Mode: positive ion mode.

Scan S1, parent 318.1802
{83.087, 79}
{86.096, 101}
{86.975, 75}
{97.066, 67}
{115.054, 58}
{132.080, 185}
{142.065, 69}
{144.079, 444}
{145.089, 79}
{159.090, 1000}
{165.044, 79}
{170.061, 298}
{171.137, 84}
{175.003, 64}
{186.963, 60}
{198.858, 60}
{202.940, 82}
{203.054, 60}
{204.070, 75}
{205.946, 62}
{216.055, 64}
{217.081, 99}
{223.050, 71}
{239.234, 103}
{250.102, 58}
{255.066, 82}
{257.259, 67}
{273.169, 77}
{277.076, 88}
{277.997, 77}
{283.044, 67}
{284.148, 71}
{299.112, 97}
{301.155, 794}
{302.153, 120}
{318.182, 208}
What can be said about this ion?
Ion C17H24N3O3+, likely [M+H]+ of C17H23N3O3; structure open. Eluted at 2.5 min.
Annotated peaks: 86.096 C5H12N+ | 115.054 C9H7+ | 132.080 C9H10N+ | 142.065 C10H8N+ | 144.079 C10H10N+ | 159.090 C10H11N2+ | 171.137 C10H19O2+ | 301.155 C17H21N2O3+ | 318.182 C17H24N3O3+ precursor
Chance of each structure for C17H23N3O3 [M+H]+: 30% tryptophylisoleucine, CCC(C)C(NC(=O)C(N)Cc1c[nH]c2ccccc12)C(=O)O | 19% CC(C)CC(NC(=O)C(N)Cc1c[nH]c2ccccc12)C(=O)O | 51% other

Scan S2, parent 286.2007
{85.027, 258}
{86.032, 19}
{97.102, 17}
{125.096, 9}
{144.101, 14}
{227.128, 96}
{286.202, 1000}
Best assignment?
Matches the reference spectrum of CAR 8:1: C15H27NO4, ion [M+H]+. Eluted at 3.0 min.
Annotated peaks: 85.027 C4H5O2+ | 97.102 C7H13+ | 125.096 C8H13O+ | 144.101 C7H14NO2+ | 286.202 C15H28NO4+ precursor

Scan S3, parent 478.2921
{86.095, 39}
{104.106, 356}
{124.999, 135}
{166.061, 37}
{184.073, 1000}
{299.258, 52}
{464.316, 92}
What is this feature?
Lipid: LPC 15:2 (C23H44NO7P, [M+H]+). Eluted at 6.8 min.
Annotated peaks: 104.106 C5H14NO+ | 124.999 C2H6O4P+ | 184.073 C5H15NO4P+ | 299.258 C18H35O3+

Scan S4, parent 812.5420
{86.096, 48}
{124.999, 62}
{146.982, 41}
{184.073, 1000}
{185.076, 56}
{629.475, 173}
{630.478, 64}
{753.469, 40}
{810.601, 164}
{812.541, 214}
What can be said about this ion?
Ion formula C42H80NNaO10P+; adduct and structure open. Class: Glycerophospholipids. Another ion of the same compound would help confirm this. Eluted at 10.3 min.
Annotated peaks: 86.096 C5H12N+ | 146.982 C2H5NaO4P+ | 812.541 C42H80NNaO10P+ precursor

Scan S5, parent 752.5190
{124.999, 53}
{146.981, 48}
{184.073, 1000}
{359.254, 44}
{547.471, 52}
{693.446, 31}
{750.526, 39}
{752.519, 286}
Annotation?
Ion formula C40H76NNaO8P+; adduct and structure open. Another ion of the same compound would help confirm this. Eluted at 12.8 min.
Annotated peaks: 146.981 C2H5NaO4P+ | 359.254 C21H36NaO3+ | 547.471 C35H63O4+ | 752.519 C40H76NNaO8P+ precursor

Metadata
Sample origin: Homo sapiens
Instrument: maXis 4G
Preparation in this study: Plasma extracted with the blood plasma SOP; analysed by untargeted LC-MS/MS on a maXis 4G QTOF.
Clinical group: liver cirrhosis
Material: blood plasma
Data set: Nobel twin study blood plasma
